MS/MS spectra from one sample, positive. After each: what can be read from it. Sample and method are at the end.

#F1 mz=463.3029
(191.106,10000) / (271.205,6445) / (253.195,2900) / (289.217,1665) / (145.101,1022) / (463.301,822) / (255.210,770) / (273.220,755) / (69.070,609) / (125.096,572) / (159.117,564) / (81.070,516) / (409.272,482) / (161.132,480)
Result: Best ion formula, uncertain: C27H43O6+. RT = 6.8 min

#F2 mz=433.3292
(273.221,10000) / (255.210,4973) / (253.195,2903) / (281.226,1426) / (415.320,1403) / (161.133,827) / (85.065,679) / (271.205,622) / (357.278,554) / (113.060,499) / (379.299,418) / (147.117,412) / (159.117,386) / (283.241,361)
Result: Ion formula C27H45O4+; adduct and structure open. RT = 6.8 min

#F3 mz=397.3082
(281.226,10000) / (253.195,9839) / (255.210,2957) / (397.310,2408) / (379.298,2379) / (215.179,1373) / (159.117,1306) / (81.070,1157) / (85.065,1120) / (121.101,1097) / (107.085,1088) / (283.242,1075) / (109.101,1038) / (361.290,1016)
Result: Ion formula C27H41O2+; adduct and structure open. Class: Steroids and steroid derivatives. Possibly formed in the source. RT = 6.8 min

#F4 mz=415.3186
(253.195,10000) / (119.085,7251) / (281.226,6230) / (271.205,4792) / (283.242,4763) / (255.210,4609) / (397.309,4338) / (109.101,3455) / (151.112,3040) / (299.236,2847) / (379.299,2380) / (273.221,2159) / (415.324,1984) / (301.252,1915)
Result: Ion formula C27H43O3+; adduct and structure open. RT = 6.8 min

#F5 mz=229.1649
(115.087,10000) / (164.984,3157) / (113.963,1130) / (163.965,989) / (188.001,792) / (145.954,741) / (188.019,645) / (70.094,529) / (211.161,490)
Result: Ion formula C10H21N4O2+; adduct and structure open. RT = 6.8 min

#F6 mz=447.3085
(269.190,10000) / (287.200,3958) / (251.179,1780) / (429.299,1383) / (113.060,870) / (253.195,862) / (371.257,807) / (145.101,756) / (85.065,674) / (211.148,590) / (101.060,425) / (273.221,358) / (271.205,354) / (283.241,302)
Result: Ion formula C27H43O5+; adduct and structure open. Class: Steroids and steroid derivatives. RT = 6.9 min

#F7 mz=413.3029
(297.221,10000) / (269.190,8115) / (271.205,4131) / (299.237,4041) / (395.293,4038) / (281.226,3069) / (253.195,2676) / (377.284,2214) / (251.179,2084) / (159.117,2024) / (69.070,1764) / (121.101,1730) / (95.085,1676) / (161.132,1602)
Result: Ion formula C27H41O3+; adduct and structure open. RT = 6.9 min

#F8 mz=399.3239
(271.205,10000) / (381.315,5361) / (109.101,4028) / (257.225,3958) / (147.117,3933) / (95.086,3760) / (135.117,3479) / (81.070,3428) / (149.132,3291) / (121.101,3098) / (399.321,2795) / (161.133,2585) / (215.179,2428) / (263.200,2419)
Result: Ion formula C27H43O2+; adduct and structure open. Class: Steroids and steroid derivatives. RT = 6.9 min

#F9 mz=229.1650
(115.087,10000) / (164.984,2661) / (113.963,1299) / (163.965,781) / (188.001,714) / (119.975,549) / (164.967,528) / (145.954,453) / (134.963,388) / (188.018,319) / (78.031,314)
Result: Ion formula C10H21N4O2+; adduct and structure open. RT = 6.9 min

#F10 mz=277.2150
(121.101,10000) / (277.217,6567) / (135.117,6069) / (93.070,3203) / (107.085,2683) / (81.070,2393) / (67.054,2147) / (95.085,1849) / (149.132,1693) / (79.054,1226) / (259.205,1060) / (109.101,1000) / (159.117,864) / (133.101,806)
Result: Ion formula C18H29O2+; adduct and structure open. RT = 6.9 min

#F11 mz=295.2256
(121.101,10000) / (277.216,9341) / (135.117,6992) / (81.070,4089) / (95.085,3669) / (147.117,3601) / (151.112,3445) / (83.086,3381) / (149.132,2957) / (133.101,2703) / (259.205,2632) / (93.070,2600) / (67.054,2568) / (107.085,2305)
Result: Ion formula C18H31O3+; adduct and structure open. RT = 6.9 min

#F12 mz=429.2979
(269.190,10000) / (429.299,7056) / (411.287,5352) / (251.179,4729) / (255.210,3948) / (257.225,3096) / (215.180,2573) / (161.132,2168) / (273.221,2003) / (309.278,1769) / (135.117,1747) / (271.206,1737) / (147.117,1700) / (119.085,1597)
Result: Ion formula C27H41O4+; adduct and structure open. Class: Steroids and steroid derivatives. RT = 6.9 min.
Chance of each structure for C27H40O4 [M+H]+: Neoruscogenin, C=C1CCC2(OC1)OC1CC3C4CC=C5CC(O)CC(O)C5(C)C4CCC3(C)C1C2C 0.10 | none of these 0.90

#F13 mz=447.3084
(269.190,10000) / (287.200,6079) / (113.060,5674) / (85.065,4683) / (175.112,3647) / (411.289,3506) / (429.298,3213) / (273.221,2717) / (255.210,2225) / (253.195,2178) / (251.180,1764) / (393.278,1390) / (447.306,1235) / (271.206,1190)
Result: Ion formula C27H43O5+; adduct and structure open. RT = 7.0 min

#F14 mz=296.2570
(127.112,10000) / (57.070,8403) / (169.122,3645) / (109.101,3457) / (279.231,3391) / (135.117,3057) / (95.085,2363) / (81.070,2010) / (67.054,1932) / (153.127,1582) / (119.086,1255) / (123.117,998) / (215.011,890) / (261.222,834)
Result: Ion formula C18H34NO2+; adduct and structure open. RT = 7.0 min

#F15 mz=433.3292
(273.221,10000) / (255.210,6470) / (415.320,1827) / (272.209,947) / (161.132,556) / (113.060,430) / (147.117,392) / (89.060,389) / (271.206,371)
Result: Ion formula C27H45O4+; adduct and structure open. RT = 7.0 min

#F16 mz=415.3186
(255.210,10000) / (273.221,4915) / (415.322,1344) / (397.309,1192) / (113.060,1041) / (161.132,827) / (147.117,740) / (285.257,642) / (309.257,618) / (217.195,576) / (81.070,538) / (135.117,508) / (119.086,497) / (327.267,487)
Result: Ion formula C27H43O3+; adduct and structure open. RT = 7.0 min

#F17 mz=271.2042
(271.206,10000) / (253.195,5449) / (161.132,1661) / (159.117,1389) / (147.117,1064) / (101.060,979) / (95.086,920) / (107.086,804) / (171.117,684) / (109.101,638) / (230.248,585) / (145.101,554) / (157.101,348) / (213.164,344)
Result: Ion formula C19H27O+; adduct and structure open. Class: Steroids and steroid derivatives. May be an in-source fragment of F12. RT = 7.0 min

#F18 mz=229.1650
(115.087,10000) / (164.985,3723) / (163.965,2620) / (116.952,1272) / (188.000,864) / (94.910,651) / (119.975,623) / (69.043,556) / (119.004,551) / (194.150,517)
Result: Ion formula C10H21N4O2+; adduct and structure open. RT = 7.0 min

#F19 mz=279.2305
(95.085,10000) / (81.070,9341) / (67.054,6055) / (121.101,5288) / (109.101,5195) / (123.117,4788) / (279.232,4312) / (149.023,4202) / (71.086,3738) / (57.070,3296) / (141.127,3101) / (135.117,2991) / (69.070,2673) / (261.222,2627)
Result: Ion formula C18H31O2+; adduct and structure open. RT = 7.0 min

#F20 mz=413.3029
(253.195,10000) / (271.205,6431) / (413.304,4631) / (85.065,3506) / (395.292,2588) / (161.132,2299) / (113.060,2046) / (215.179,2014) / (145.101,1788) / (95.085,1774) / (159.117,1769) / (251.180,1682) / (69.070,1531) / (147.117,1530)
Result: Ion formula C27H41O3+; adduct and structure open. Class: Steroids and steroid derivatives. RT = 7.1 min.
Chance of each structure: CC1CCC2(OC1)OC1CC3C4CC(O)C5CC(O)CCC5(C)C4CCC3(C)C1C2(C)O as [M+H-2H2O]+ 0.08 | CC1COC23OC4CC5C6CCC7CC(=O)CCC7(C)C6CCC5(C)C4C2(C)C3C1 as [M+H]+ 0.07 | none of these 0.85

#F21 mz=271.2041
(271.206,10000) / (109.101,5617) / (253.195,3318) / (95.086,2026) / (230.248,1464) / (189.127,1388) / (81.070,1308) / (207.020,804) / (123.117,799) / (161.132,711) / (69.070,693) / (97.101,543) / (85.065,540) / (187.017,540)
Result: Ion formula C19H27O+; adduct and structure open. RT = 7.1 min

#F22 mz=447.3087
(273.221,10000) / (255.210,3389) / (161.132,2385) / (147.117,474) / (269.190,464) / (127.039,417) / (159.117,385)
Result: Ion formula C27H43O5+; adduct and structure open. Class: Steroids and steroid derivatives. RT = 7.1 min

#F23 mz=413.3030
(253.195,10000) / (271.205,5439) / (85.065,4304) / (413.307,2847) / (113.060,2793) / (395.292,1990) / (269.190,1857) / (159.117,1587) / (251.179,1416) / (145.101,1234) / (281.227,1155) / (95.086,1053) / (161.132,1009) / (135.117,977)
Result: Ion formula C27H41O3+; adduct and structure open. Class: Steroids and steroid derivatives. RT = 7.2 min

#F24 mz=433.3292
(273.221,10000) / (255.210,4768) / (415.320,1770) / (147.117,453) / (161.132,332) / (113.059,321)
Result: Likely formula C27H44O4 ([M+H]+, ion C27H45O4+). RT = 7.2 min

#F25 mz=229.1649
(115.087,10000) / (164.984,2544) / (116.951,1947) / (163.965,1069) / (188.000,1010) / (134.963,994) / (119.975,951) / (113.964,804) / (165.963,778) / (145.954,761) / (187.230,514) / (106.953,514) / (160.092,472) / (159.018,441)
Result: Ion formula C10H21N4O2+; adduct and structure open. RT = 7.2 min

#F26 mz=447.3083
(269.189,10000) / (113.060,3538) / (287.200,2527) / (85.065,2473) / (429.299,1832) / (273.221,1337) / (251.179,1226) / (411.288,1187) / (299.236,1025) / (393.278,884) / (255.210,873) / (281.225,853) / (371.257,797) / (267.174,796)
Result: Ion formula C27H43O5+; adduct and structure open. RT = 7.2 min

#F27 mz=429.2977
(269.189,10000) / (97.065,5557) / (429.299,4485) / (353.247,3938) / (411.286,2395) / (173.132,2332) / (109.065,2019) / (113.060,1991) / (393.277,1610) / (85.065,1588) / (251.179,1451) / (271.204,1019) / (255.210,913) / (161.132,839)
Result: Ion formula C27H41O4+; adduct and structure open. RT = 7.2 min

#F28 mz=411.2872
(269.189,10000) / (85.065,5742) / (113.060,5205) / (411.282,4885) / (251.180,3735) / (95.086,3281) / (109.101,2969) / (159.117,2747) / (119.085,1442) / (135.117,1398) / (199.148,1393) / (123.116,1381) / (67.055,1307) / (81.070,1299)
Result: Ion formula C27H39O3+; adduct and structure open. Class: Steroids and steroid derivatives. RT = 7.2 min

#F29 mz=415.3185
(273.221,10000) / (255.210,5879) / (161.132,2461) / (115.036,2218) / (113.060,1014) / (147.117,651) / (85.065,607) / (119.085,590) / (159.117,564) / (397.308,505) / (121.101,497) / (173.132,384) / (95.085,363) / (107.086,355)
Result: Level 3: related to the [M+H]+ ion of Tigogenin, CC1CCC2(OC1)OC1CC3C4CCC5CC(O)CCC5(C)C4CCC3(C)C1C2C, with -H2 (-2.0157 Da). 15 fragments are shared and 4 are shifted. Ion C27H43O3+, neutral C27H42O3. Treat the relationship as a lead only. RT = 7.2 min

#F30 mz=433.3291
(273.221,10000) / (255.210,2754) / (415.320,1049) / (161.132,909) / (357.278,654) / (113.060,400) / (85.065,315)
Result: Ion formula C27H45O4+; adduct and structure open. RT = 7.3 min

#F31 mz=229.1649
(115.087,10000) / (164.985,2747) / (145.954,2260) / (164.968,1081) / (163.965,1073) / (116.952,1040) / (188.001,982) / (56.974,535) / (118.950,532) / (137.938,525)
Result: Ion formula C10H21N4O2+; adduct and structure open. RT = 7.3 min

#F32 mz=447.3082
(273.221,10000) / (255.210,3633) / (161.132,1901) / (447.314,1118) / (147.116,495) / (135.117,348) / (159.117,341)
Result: Ion formula C27H43O5+; adduct and structure open. Class: Steroids and steroid derivatives. RT = 7.3 min

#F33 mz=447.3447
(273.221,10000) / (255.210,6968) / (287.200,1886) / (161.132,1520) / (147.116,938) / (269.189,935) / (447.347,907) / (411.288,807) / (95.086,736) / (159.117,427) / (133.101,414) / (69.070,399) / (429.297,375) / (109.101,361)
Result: Level 3: related to the [M+H]+ ion of Tigogenin, CC1CCC2(OC1)OC1CC3C4CCC5CC(O)CCC5(C)C4CCC3(C)C1C2C, with +CH2O (+30.0106 Da). 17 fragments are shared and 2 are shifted. So [M+H]+ of C28H46O4. Treat the relationship as a lead only. RT = 7.3 min

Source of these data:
Sample origin: Capra hircus
Mass spectrometer: Q Exactive
Study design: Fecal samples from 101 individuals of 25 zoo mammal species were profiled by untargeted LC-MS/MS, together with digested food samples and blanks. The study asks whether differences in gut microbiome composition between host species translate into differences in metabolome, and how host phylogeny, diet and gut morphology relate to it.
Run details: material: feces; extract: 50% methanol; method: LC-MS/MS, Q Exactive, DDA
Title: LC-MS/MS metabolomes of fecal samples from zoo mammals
Tags: Feces
